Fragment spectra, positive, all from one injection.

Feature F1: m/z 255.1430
89.060 / 999 "C4H9O2+"; 75.044 / 924 "C3H7O2+"; 71.049 / 903 "C4H7O+"; 57.034 / 747 "C3H5O+"; 131.070 / 441 "C6H11O3+"; 59.049 / 337 "C3H7O+"; 69.034 / 162 "C4H5O+"; 81.070 / 95 "C6H9+"; 83.086 / 91 "C6H11+"; 87.044 / 85 "C4H7O2+"; 149.081 / 76 "C6H13O4+"; 83.049 / 74 "C5H7O+"; 213.000 / 73; 95.085 / 66 "C7H11+"; 129.055 / 65 "C6H9O3+"; 163.097 / 65 "C7H15O4+"; 97.101 / 61 "C7H13+"; 138.019 / 60; 69.070 / 57 "C5H9+"; 57.070 / 54 "C4H9+"; 135.116 / 51; 237.088 / 50; 245.291 / 46; 163.028 / 46; 236.128 / 44; 145.086 / 44 "C7H13O3+"; 71.086 / 42 "C5H11+"; 171.021 / 39
Which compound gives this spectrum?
Ion C10H23O7+, likely [M+H]+ of C10H22O7; structure open. Confidence 0.99. RT = 132 s.
Structure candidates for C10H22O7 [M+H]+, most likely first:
  33% COCC(O)COCC(O)COCC(O)CO
  3% COC(COC(CO)CO)COC(CO)CO
  64% other

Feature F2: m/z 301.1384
301.139 / 999 "precursor"; 272.136 / 484 "C12H20N2O5+•"; 211.107 / 317 "C10H15N2O3+"; 283.128 / 141 "C13H19N2O5+"; 254.126 / 112 "C12H18N2O4+•"; 197.092 / 108 "C9H13N2O3+"; 182.105 / 45; 235.107 / 41 "C12H15N2O3+"; 247.108 / 40 "C13H15N2O3+"; 169.036 / 26; 196.083 / 26; 87.044 / 25 "C4H7O2+"; 128.071 / 25 "C6H10NO2+"; 236.811 / 24; 219.113 / 24 "C12H15N2O2+"; 89.060 / 23 "C4H9O2+"; 282.139 / 23; 261.069 / 22; 183.114 / 22 "C9H15N2O2+"; 116.071 / 21 "C5H10NO2+"; 214.096 / 20; 225.983 / 19; 119.943 / 19
Annotation?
Ion C13H21N2O6+, likely [M+H]+ of C13H20N2O6; structure open. Confidence 0.94. RT = 131 s

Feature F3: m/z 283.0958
209.060 / 999 "C14H9O2+"; 283.096 / 315 "precursor"; 135.023 / 124; 173.038 / 46; 153.034 / 35; 83.086 / 33; 123.023 / 30; 57.070 / 29; 109.101 / 27; 191.050 / 26; 95.086 / 25; 69.070 / 24; 161.039 / 22
Annotation?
Formula only (level 4): ion C17H15O4+; adduct uncertain. RT = 52 s

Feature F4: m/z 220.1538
174.149 / 999 "C9H20NO2+"; 220.154 / 563 "precursor"; 156.102 / 120 "C8H14NO2+"; 202.107 / 57; 202.144 / 46 "C10H20NO3+"; 145.049 / 42; 102.055 / 39; 158.117 / 33; 174.113 / 28
Best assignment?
Ion C10H22NO4+, likely [M+H]+ of C10H21NO4; structure open. Class: Carboxylic acids and derivatives. Confidence 0.99. RT = 128 s

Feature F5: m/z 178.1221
178.122 / 999 "precursor"; 119.049 / 273 "C8H7O+"; 112.028 / 183; 58.065 / 131 "C3H8N+"; 91.054 / 57 "C7H7+"; 164.985 / 43; 72.937 / 40; 90.948 / 39; 105.963 / 37; 120.014 / 35; 104.039 / 29; 146.974 / 28; 156.050 / 26; 149.961 / 25; 133.034 / 20; 55.935 / 20; 71.929 / 19; 60.045 / 17 "C2H6NO+"; 57.034 / 16 "C3H5O+"; 121.033 / 13; 154.968 / 13; 141.058 / 12; 89.940 / 11; 132.102 / 11; 131.950 / 11; 107.950 / 11; 75.044 / 11; 111.009 / 10
What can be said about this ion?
Ion C11H16NO+, likely [M+H]+ of C11H15NO; structure open. Confidence 0.90. RT = 44 s

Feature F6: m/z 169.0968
169.097 / 999 "precursor"; 151.087 / 415 "C8H11N2O+"; 133.076 / 177 "C8H9N2+"; 139.086 / 38 "C7H11N2O+"; 146.974 / 30; 128.951 / 24; 121.076 / 19 "C7H9N2+"; 146.961 / 11
What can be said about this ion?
Ion C8H13N2O2+, likely [M+H]+ of C8H12N2O2; structure open. Confidence 0.96. RT = 134 s.
Structure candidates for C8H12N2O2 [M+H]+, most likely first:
  34% 2-[5-(2-hydroxyethyl)pyrazin-2-yl]ethanol, OCCc1cnc(CCO)cn1
  25% 2-[3-(2-hydroxyethyl)pyrazin-2-yl]ethanol, OCCc1nccnc1CCO
  41% other

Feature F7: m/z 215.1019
215.103 / 999 "precursor"; 197.092 / 747 "C9H13N2O3+"; 179.081 / 675 "C9H11N2O2+"; 149.941 / 303; 151.938 / 227; 146.974 / 222; 141.001 / 216; 95.086 / 176 "C7H11+"; 158.027 / 161; 131.930 / 160; 129.055 / 158 "C6H9O3+"; 161.071 / 147 "C9H9N2O+"; 133.926 / 146; 107.060 / 99 "C6H7N2+"; 167.082 / 97 "C8H11N2O2+"; 133.076 / 87 "C8H9N2+"; 151.087 / 69 "C8H11N2O+"; 137.071 / 66 "C7H9N2O+"; 74.096 / 65 "C4H12N+"; 101.059 / 64 "C5H9O2+"; 132.931 / 56; 113.964 / 55; 150.942 / 54; 116.963 / 52; 149.071 / 48 "C8H9N2O+"; 190.999 / 46; 57.070 / 45 "C4H9+"; 123.044 / 45 "C7H7O2+"
What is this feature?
Ion C9H15N2O4+, likely [M+H]+ of C9H14N2O4; structure open. Confidence 0.96. RT = 94 s

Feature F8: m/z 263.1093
263.110 / 999 "precursor"; 171.063 / 114 "C6H12NaO4+"; 115.037 / 103 "C3H8NaO3+"; 164.984 / 25; 141.052 / 16 "C5H10NaO3+"; 189.060 / 6
Annotation?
Composition C9H20NaO7+; not identified further. Confidence 0.97. RT = 79 s.
Structure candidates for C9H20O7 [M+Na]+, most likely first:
  14% 3-(2,3-dihydroxypropoxy)hexane-1,3,4,5-tetrol, CC(O)C(O)C(O)(CCO)OCC(O)CO
  5% OCC(O)COCC(O)COCC(O)CO
  81% other

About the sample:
Species: Ceratotherium simum
Instrument: Q Exactive
Preparation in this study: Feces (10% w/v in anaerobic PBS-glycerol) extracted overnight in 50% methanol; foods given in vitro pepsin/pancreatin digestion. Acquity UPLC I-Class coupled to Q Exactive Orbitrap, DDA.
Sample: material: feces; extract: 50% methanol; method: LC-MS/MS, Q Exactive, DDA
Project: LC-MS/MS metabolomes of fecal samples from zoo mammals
